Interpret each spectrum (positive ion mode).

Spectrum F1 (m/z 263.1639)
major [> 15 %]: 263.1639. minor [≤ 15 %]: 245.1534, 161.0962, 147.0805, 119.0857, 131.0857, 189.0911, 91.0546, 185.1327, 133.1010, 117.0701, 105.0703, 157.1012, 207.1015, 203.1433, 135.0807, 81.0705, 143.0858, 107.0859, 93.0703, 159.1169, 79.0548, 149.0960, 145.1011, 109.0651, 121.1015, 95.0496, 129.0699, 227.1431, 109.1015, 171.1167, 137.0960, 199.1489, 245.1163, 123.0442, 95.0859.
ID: Ion formula C16H23O3+; adduct and structure open. (p = 1.00). Observed at 8.3 min.
Annotated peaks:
- 79.0548 C6H7+
- 81.0705 C6H9+
- 91.0546 C7H7+
- 93.0703 C7H9+
- 95.0496 C6H7O+
- 95.0859 C7H11+
- 105.0703 C8H9+
- 107.0859 C8H11+
- 109.0651 C7H9O+
- 109.1015 C8H13+
- 117.0701 C9H9+
- 119.0857 C9H11+
- 121.1015 C9H13+
- 123.0442 C7H7O2+
- 129.0699 C10H9+
- 131.0857 C10H11+
- 133.1010 C10H13+
- 135.0807 C9H11O+
- 137.0960 C9H13O+
- 143.0858 C11H11+
- 145.1011 C11H13+
- 147.0805 C10H11O+
- 149.0960 C10H13O+
- 157.1012 C12H13+
- 159.1169 C12H15+
- 161.0962 C11H13O+
- 171.1167 C13H15+ (C3H8O3 lost)
- 185.1327 C14H17+ (C2H6O3 lost)
- 189.0911 C12H13O2+ (C4H10O lost)
- 199.1489 C15H19+ (CH2O2 + H2O lost)
- 203.1433 C14H19O+ (C2H4O2 lost)
- 207.1015 C12H15O3+ (C4H8 lost)
- 227.1431 C16H19O+ (2 H2O lost)
- 245.1534 C16H21O2+ (H2O lost)
- 263.1639 C16H23O3+ precursor

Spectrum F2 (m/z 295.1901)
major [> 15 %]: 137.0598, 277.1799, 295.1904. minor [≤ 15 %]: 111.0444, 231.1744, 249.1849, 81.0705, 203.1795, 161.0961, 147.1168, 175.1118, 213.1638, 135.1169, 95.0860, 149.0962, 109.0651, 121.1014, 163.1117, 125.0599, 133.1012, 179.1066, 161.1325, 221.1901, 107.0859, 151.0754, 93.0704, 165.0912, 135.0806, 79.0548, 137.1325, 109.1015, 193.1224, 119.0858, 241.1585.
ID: C17H27O4+; most likely C17H26O4 as [M+H]+. No structure assigned. (p = 0.85). Observed at 8.8 min.
Annotated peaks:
- 81.0705 C6H9+
- 95.0860 C7H11+
- 109.0651 C7H9O+
- 111.0444 C6H7O2+
- 135.1169 C10H15+
- 137.0598 C8H9O2+
- 147.1168 C11H15+
- 149.0962 C10H13O+
- 161.0961 C11H13O+
- 175.1118 C12H15O+
- 203.1795 C15H23+ (C2H4O4 lost)
- 213.1638 C16H21+ (CH6O4 lost)
- 231.1744 C16H23O+ (CH2O2 + H2O lost)
- 249.1849 C16H25O2+ (CH2O2 lost)
- 277.1799 C17H25O3+ (H2O lost)
- 295.1904 C17H27O4+ precursor

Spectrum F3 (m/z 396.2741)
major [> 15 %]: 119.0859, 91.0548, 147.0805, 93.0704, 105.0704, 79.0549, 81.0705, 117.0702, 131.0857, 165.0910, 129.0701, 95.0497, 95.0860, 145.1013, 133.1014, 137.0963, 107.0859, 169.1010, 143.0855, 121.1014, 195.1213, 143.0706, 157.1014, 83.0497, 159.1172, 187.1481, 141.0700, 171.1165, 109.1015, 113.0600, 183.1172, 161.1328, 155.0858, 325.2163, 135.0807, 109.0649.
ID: Ion formula C22H38NO5+; adduct and structure open. (p = 1.00). Observed at 8.7 min.
Annotated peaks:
- 79.0549 C6H7+
- 81.0705 C6H9+
- 83.0497 C5H7O+
- 91.0548 C7H7+
- 93.0704 C7H9+
- 95.0497 C6H7O+
- 95.0860 C7H11+
- 105.0704 C8H9+
- 107.0859 C8H11+
- 109.0649 C7H9O+
- 109.1015 C8H13+
- 113.0600 C6H9O2+
- 117.0702 C9H9+
- 119.0859 C9H11+
- 121.1014 C9H13+
- 129.0701 C10H9+
- 131.0857 C10H11+
- 133.1014 C10H13+
- 135.0807 C9H11O+
- 137.0963 C9H13O+
- 141.0700 C11H9+
- 143.0706 C7H11O3+
- 143.0855 C11H11+
- 145.1013 C11H13+
- 147.0805 C10H11O+
- 155.0858 C12H11+
- 157.1014 C12H13+
- 159.1172 C12H15+
- 161.1328 C12H17+
- 165.0910 C10H13O2+
- 169.1010 C13H13+
- 171.1165 C13H15+
- 183.1172 C14H15+
- 187.1481 C14H19+
- 325.2163 C22H29O2+ (H9NO3 lost)

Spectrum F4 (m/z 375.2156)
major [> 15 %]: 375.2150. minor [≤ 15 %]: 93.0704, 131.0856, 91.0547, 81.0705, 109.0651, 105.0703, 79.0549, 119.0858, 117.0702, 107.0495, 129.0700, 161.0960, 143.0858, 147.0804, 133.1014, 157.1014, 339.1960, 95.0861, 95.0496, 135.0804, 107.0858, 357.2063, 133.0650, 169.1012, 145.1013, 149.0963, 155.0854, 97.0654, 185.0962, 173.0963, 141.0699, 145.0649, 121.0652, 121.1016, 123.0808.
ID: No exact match. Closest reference: Bufarenogin, CC12CCC(O)CC1CCC1C2C(=O)C(O)C2(C)C(c3ccc(=O)oc3)CCC12O ([M+H]+ 417.2272), shifted by -42.0106 (-C2H2O). That gives C22H30O5 ([M+H]+). Treat the relationship as a lead only. Observed at 8.5 min.
Annotated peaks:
- 79.0549 C6H7+
- 81.0705 C6H9+
- 91.0547 C7H7+
- 93.0704 C7H9+
- 95.0496 C6H7O+
- 95.0861 C7H11+
- 105.0703 C8H9+
- 107.0495 C7H7O+
- 107.0858 C8H11+
- 109.0651 C7H9O+
- 117.0702 C9H9+
- 119.0858 C9H11+
- 121.0652 C8H9O+
- 121.1016 C9H13+
- 129.0700 C10H9+
- 131.0856 C10H11+
- 133.0650 C9H9O+
- 133.1014 C10H13+
- 135.0804 C9H11O+
- 143.0858 C11H11+
- 145.0649 C10H9O+
- 145.1013 C11H13+
- 147.0804 C10H11O+
- 149.0963 C10H13O+
- 155.0854 C12H11+
- 157.1014 C12H13+
- 161.0960 C11H13O+
- 169.1012 C13H13+
- 173.0963 C12H13O+
- 185.0962 C13H13O+
- 357.2063 C22H29O4+ (H2O lost)
- 375.2150 C22H31O5+ precursor

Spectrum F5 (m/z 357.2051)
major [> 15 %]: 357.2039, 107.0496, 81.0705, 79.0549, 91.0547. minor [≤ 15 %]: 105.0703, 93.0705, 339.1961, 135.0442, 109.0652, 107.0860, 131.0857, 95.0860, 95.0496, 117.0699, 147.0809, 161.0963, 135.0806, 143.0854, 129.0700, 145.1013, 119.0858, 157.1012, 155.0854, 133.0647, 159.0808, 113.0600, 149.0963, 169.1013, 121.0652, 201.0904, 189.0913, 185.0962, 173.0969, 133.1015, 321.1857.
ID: Not annotated. Observed at 8.6 min.

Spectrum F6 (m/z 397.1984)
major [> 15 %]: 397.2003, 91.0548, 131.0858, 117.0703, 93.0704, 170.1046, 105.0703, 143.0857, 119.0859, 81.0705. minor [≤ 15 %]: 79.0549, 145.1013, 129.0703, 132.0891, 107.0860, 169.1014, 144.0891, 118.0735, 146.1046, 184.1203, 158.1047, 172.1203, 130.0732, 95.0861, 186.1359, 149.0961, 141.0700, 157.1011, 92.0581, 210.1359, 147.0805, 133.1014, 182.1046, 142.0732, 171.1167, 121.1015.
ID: C22H30NaO5+; most likely C22H30O5 as [M+Na]+. No structure assigned. (p = 0.95). Observed at 8.3 min.
Annotated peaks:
- 79.0549 C6H7+
- 81.0705 C6H9+
- 91.0548 C7H7+
- 93.0704 C7H9+
- 95.0861 C7H11+
- 105.0703 C8H9+
- 107.0860 C8H11+
- 117.0703 C9H9+
- 119.0859 C9H11+
- 121.1015 C9H13+
- 129.0703 C10H9+
- 131.0858 C10H11+
- 133.1014 C10H13+
- 141.0700 C11H9+
- 143.0857 C11H11+
- 145.1013 C11H13+
- 147.0805 C10H11O+
- 149.0961 C10H13O+
- 157.1011 C12H13+
- 169.1014 C13H13+
- 171.1167 C13H15+
- 397.2003 C22H30NaO5+ precursor
Chance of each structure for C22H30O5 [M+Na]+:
- Cicaprost, CCC#CCC(C)C(O)C#CC1C(O)CC2CC(=CCOCC(=O)O)CC21 (0.08)
- something else (0.92)

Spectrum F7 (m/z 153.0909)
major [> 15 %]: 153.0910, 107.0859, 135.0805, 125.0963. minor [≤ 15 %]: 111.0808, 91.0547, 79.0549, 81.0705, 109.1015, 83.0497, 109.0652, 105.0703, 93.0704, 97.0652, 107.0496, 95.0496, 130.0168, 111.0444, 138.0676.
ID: Ion formula C9H13O2+; adduct and structure open. (p = 1.00). Observed at 8.2 min.
Annotated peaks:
- 79.0549 C6H7+ (C3H6O2 lost)
- 81.0705 C6H9+ (C3H4O2 lost)
- 83.0497 C5H7O+ (C4H6O lost)
- 91.0547 C7H7+ (C2H6O2 lost)
- 93.0704 C7H9+ (C2H4O2 lost)
- 97.0652 C6H9O+ (C3H4O lost)
- 105.0703 C8H9+ (CH4O2 lost)
- 107.0859 C8H11+ (CH2O2 lost)
- 109.0652 C7H9O+ (C2H4O lost)
- 109.1015 C8H13+ (CO2 lost)
- 111.0808 C7H11O+ (C2H2O lost)
- 125.0963 C8H13O+ (CO lost)
- 135.0805 C9H11O+ (H2O lost)
- 153.0910 C9H13O2+ precursor

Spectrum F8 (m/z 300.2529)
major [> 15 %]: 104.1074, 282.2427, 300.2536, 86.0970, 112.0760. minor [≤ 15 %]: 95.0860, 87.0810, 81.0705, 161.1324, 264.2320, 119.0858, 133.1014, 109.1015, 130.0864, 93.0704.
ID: C17H34NO3+; most likely C17H33NO3 as [M+H]+. No structure assigned. (p = 0.93). Observed at 8.4 min.
Annotated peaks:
- 81.0705 C6H9+
- 86.0970 C5H12N+
- 87.0810 C5H11O+
- 95.0860 C7H11+
- 104.1074 C5H14NO+
- 112.0760 C6H10NO+
- 161.1324 C12H17+
- 264.2320 C17H30NO+ (2 H2O lost)
- 282.2427 C17H32NO2+ (H2O lost)
- 300.2536 C17H34NO3+ precursor

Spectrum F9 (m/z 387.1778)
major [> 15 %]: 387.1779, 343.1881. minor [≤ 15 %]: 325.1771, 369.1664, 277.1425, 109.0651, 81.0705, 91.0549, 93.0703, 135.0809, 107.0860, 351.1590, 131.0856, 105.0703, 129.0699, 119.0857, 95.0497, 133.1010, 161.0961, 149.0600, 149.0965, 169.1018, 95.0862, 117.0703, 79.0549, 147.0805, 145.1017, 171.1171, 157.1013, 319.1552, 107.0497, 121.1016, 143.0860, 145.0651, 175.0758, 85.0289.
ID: C20H28NaO6+; most likely C20H28O6 as [M+Na]+. No structure assigned. (p = 0.95). Observed at 8.4 min.
Annotated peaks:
- 79.0549 C6H7+
- 81.0705 C6H9+
- 85.0289 C4H5O2+
- 91.0549 C7H7+
- 93.0703 C7H9+
- 95.0497 C6H7O+
- 95.0862 C7H11+
- 105.0703 C8H9+
- 107.0497 C7H7O+
- 107.0860 C8H11+
- 109.0651 C7H9O+
- 117.0703 C9H9+
- 119.0857 C9H11+
- 121.1016 C9H13+
- 129.0699 C10H9+
- 131.0856 C10H11+
- 133.1010 C10H13+
- 135.0809 C9H11O+
- 143.0860 C11H11+
- 145.0651 C10H9O+
- 145.1017 C11H13+
- 147.0805 C10H11O+
- 149.0600 C9H9O2+
- 149.0965 C10H13O+
- 157.1013 C12H13+
- 161.0961 C11H13O+
- 169.1018 C13H13+
- 171.1171 C13H15+
- 175.0758 C11H11O2+
- 277.1425 C14H22NaO4+
- 319.1552 C18H23O5+ (C2H5NaO lost)
- 325.1771 C19H26NaO3+ (CH2O3 lost)
- 343.1881 C19H28NaO4+ (CO2 lost)
- 369.1664 C20H26NaO5+ (H2O lost)
- 387.1779 C20H28NaO6+ precursor

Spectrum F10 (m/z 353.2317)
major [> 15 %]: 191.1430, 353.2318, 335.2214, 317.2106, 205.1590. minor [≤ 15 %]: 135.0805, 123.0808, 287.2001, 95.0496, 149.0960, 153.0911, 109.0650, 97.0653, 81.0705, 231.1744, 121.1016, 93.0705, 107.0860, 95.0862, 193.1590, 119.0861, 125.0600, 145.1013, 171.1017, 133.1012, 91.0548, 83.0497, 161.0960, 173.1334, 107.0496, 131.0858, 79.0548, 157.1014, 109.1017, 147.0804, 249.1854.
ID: Ion formula C20H33O5+; adduct and structure open. (p = 1.00). Observed at 8.4 min.
Annotated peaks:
- 81.0705 C6H9+
- 93.0705 C7H9+
- 95.0496 C6H7O+
- 95.0862 C7H11+
- 97.0653 C6H9O+
- 107.0860 C8H11+
- 109.0650 C7H9O+
- 119.0861 C9H11+
- 121.1016 C9H13+
- 123.0808 C8H11O+
- 125.0600 C7H9O2+
- 135.0805 C9H11O+
- 145.1013 C11H13+
- 149.0960 C10H13O+
- 153.0911 C9H13O2+
- 191.1430 C13H19O+
- 193.1590 C13H21O+
- 205.1590 C14H21O+
- 231.1744 C16H23O+
- 287.2001 C19H27O2+ (CH6O3 lost)
- 317.2106 C20H29O3+ (2 H2O lost)
- 335.2214 C20H31O4+ (H2O lost)
- 353.2318 C20H33O5+ precursor

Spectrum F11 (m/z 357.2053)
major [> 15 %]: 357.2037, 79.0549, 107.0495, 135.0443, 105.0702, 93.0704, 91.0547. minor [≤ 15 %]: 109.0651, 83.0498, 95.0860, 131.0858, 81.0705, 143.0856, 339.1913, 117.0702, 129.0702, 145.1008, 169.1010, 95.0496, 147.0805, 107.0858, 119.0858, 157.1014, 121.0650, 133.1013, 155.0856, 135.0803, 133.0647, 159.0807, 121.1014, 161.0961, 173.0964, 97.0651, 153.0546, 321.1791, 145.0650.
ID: No confident match or formula. Observed at 8.7 min.

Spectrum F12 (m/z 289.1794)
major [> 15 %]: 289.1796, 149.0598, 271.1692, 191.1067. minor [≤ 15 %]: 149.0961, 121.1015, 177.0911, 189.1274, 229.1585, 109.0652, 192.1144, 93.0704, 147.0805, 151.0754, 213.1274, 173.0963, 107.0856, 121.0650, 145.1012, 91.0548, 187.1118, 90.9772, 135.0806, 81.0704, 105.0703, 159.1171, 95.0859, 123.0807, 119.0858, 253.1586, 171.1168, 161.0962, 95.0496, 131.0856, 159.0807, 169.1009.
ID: Ion formula C18H25O3+; adduct and structure open. (p = 1.00). Observed at 8.9 min.
Annotated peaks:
- 81.0704 C6H9+
- 91.0548 C7H7+
- 93.0704 C7H9+
- 95.0496 C6H7O+
- 95.0859 C7H11+
- 105.0703 C8H9+
- 107.0856 C8H11+
- 109.0652 C7H9O+
- 119.0858 C9H11+
- 121.0650 C8H9O+
- 121.1015 C9H13+
- 123.0807 C8H11O+
- 131.0856 C10H11+
- 135.0806 C9H11O+
- 145.1012 C11H13+
- 147.0805 C10H11O+
- 149.0598 C9H9O2+
- 149.0961 C10H13O+
- 151.0754 C9H11O2+
- 159.1171 C12H15+
- 161.0962 C11H13O+
- 171.1168 C13H15+
- 173.0963 C12H13O+
- 177.0911 C11H13O2+
- 187.1118 C13H15O+
- 189.1274 C13H17O+
- 191.1067 C12H15O2+ (C6H10O lost)
- 192.1144 C12H16O2+•
- 213.1274 C15H17O+ (C3H8O2 lost)
- 229.1585 C16H21O+ (C2H4O2 lost)
- 253.1586 C18H21O+ (2 H2O lost)
- 271.1692 C18H23O2+ (H2O lost)
- 289.1796 C18H25O3+ precursor

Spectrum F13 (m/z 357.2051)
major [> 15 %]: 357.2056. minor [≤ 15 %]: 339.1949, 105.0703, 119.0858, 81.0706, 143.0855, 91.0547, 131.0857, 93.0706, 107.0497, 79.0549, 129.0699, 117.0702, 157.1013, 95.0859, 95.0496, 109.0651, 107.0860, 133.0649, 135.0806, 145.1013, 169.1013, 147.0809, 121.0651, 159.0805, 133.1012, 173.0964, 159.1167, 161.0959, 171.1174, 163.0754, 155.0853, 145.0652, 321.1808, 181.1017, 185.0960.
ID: Tentative composition C22H29O4+. (p = 0.86). Observed at 9.0 min.
Annotated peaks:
- 79.0549 C6H7+
- 81.0706 C6H9+
- 91.0547 C7H7+
- 93.0706 C7H9+
- 95.0496 C6H7O+
- 95.0859 C7H11+
- 105.0703 C8H9+
- 107.0497 C7H7O+
- 107.0860 C8H11+
- 109.0651 C7H9O+
- 117.0702 C9H9+
- 119.0858 C9H11+
- 121.0651 C8H9O+
- 129.0699 C10H9+
- 131.0857 C10H11+
- 133.0649 C9H9O+
- 133.1012 C10H13+
- 135.0806 C9H11O+
- 143.0855 C11H11+
- 145.0652 C10H9O+
- 145.1013 C11H13+
- 147.0809 C10H11O+
- 155.0853 C12H11+
- 157.1013 C12H13+
- 159.0805 C11H11O+
- 159.1167 C12H15+
- 161.0959 C11H13O+
- 163.0754 C10H11O2+
- 169.1013 C13H13+
- 171.1174 C13H15+
- 173.0964 C12H13O+
- 181.1017 C14H13+
- 185.0960 C13H13O+
- 339.1949 C22H27O3+ (H2O lost)
- 357.2056 C22H29O4+ precursor

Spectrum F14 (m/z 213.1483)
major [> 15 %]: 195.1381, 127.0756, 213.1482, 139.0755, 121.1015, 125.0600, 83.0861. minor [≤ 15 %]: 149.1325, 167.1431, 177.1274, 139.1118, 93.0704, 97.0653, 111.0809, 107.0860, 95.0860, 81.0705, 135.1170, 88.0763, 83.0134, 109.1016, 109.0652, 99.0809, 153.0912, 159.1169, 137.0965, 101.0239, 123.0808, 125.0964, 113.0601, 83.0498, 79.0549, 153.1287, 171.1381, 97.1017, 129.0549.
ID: C12H21O3+; most likely C12H20O3 as [M+H]+. No structure assigned. (p = 0.96). Observed at 8.6 min.
Annotated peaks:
- 81.0705 C6H9+
- 83.0134 C4H3O2+
- 83.0861 C6H11+
- 93.0704 C7H9+
- 95.0860 C7H11+
- 97.0653 C6H9O+
- 99.0809 C6H11O+
- 107.0860 C8H11+
- 109.0652 C7H9O+
- 109.1016 C8H13+
- 111.0809 C7H11O+
- 121.1015 C9H13+ (C3H8O3 lost)
- 125.0600 C7H9O2+ (C5H12O lost)
- 127.0756 C7H11O2+ (C5H10O lost)
- 135.1170 C10H15+ (C2H6O3 lost)
- 137.0965 C9H13O+ (C3H8O2 lost)
- 139.0755 C8H11O2+ (C4H10O lost)
- 139.1118 C9H15O+ (C3H6O2 lost)
- 149.1325 C11H17+ (CH2O2 + H2O lost)
- 153.0912 C9H13O2+ (C3H8O lost)
- 159.1169 C12H15+ (3 H2O lost)
- 167.1431 C11H19O+ (CH2O2 lost)
- 177.1274 C12H17O+ (2 H2O lost)
- 195.1381 C12H19O2+ (H2O lost)
- 213.1482 C12H21O3+ precursor

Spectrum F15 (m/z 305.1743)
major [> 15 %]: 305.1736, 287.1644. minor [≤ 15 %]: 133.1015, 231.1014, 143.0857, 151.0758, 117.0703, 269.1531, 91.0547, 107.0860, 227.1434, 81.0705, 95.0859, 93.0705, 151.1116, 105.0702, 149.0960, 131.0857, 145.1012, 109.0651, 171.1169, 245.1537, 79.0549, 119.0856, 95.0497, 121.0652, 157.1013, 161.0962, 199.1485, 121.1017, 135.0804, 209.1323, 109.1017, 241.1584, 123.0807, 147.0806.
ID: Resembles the [M+H-H2O]+ spectrum of 12,15-dihydroxy-7-methyl-8-oxabicyclo[11.3.0]hexadeca-2,10-dien-9-one (CC1CCCC=CC2CC(O)CC2C(O)C=CC(=O)O1, m/z 263.1642); the precursor differs by +C2H2O. Ion formula C18H25O4+. Probably an acetyl group added; the site is not known. The scaffold is a hypothesis. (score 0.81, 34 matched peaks). Observed at 8.7 min.
Annotated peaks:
- 79.0549 C6H7+
- 81.0705 C6H9+
- 91.0547 C7H7+
- 93.0705 C7H9+
- 95.0497 C6H7O+
- 95.0859 C7H11+
- 105.0702 C8H9+
- 107.0860 C8H11+
- 109.0651 C7H9O+
- 109.1017 C8H13+
- 117.0703 C9H9+
- 119.0856 C9H11+
- 121.0652 C8H9O+
- 121.1017 C9H13+
- 123.0807 C8H11O+
- 131.0857 C10H11+
- 133.1015 C10H13+
- 135.0804 C9H11O+
- 143.0857 C11H11+
- 145.1012 C11H13+
- 147.0806 C10H11O+
- 149.0960 C10H13O+
- 151.0758 C9H11O2+
- 151.1116 C10H15O+
- 157.1013 C12H13+
- 161.0962 C11H13O+
- 171.1169 C13H15+
- 199.1485 C15H19+
- 227.1434 C16H19O+ (C2H6O3 lost)
- 241.1584 C17H21O+ (CH2O2 + H2O lost)
- 245.1537 C16H21O2+ (C2H4O2 lost)
- 269.1531 C18H21O2+ (2 H2O lost)
- 287.1644 C18H23O3+ (H2O lost)
- 305.1736 C18H25O4+ precursor

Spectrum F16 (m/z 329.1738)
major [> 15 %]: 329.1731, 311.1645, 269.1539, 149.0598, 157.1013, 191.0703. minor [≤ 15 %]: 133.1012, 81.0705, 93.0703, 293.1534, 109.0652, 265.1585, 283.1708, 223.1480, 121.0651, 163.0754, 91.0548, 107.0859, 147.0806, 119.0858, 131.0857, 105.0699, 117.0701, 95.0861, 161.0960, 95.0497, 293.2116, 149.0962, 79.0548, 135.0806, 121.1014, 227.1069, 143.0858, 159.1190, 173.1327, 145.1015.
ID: No annotation. Observed at 9.1 min.

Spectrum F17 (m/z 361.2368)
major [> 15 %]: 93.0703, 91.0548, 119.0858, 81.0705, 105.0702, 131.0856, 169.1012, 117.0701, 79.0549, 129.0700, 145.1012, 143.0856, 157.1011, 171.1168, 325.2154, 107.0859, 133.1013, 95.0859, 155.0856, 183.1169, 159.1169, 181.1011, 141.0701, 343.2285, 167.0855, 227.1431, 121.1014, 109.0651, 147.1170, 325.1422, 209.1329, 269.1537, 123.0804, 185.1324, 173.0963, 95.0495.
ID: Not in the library, but it fragments like Hydrocortisone (CC12CCC(=O)C=C1CCC1C2C(O)CC2(C)C1CCC2(O)C(=O)CO) offset by -1.9793 = +CH2 -O. That gives C22H32O4 ([M+H]+). The link is tentative. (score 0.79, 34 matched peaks). Observed at 8.4 min.
Annotated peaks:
- 79.0549 C6H7+
- 81.0705 C6H9+
- 91.0548 C7H7+
- 93.0703 C7H9+
- 95.0495 C6H7O+
- 95.0859 C7H11+
- 105.0702 C8H9+
- 107.0859 C8H11+
- 109.0651 C7H9O+
- 117.0701 C9H9+
- 119.0858 C9H11+
- 121.1014 C9H13+
- 123.0804 C8H11O+
- 129.0700 C10H9+
- 131.0856 C10H11+
- 133.1013 C10H13+
- 141.0701 C11H9+
- 143.0856 C11H11+
- 145.1012 C11H13+
- 147.1170 C11H15+
- 155.0856 C12H11+
- 157.1011 C12H13+
- 159.1169 C12H15+
- 167.0855 C13H11+
- 169.1012 C13H13+
- 171.1168 C13H15+
- 173.0963 C12H13O+
- 181.1011 C14H13+
- 183.1169 C14H15+
- 185.1324 C14H17+

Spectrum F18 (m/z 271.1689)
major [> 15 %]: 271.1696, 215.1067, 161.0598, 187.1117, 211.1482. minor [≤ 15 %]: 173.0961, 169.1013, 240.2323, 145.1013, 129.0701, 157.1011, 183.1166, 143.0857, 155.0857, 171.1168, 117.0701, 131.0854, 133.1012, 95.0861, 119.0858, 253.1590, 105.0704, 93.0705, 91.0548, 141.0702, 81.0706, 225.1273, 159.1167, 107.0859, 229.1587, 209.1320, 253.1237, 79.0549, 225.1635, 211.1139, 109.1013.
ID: Ion formula C18H23O2+; adduct and structure open. (p = 1.00). Observed at 8.7 min.
Annotated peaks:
- 79.0549 C6H7+
- 81.0706 C6H9+
- 91.0548 C7H7+
- 93.0705 C7H9+
- 95.0861 C7H11+
- 105.0704 C8H9+
- 107.0859 C8H11+
- 109.1013 C8H13+
- 117.0701 C9H9+
- 119.0858 C9H11+
- 129.0701 C10H9+
- 131.0854 C10H11+
- 133.1012 C10H13+
- 141.0702 C11H9+
- 143.0857 C11H11+
- 145.1013 C11H13+
- 155.0857 C12H11+
- 157.1011 C12H13+
- 159.1167 C12H15+
- 161.0598 C10H9O2+
- 169.1013 C13H13+
- 171.1168 C13H15+
- 173.0961 C12H13O+ (C6H10O lost)
- 183.1166 C14H15+ (C4H8O2 lost)
- 187.1117 C13H15O+ (C5H8O lost)
- 209.1320 C16H17+ (C2H6O2 lost)
- 211.1482 C16H19+ (C2H4O2 lost)
- 215.1067 C14H15O2+ (C4H8 lost)
- 225.1273 C16H17O+ (C2H6O lost)
- 225.1635 C17H21+ (CH2O2 lost)
- 229.1587 C16H21O+ (C2H2O lost)
- 253.1590 C18H21O+ (H2O lost)
- 271.1696 C18H23O2+ precursor

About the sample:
Organism listed for the study: Lingulodinium
Mass spectrometer: Q Exactive
Preparation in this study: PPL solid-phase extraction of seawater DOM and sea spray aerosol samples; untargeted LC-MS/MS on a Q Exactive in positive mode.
Method: positive mode
Setting: coastal pier, red tide bloom
Material: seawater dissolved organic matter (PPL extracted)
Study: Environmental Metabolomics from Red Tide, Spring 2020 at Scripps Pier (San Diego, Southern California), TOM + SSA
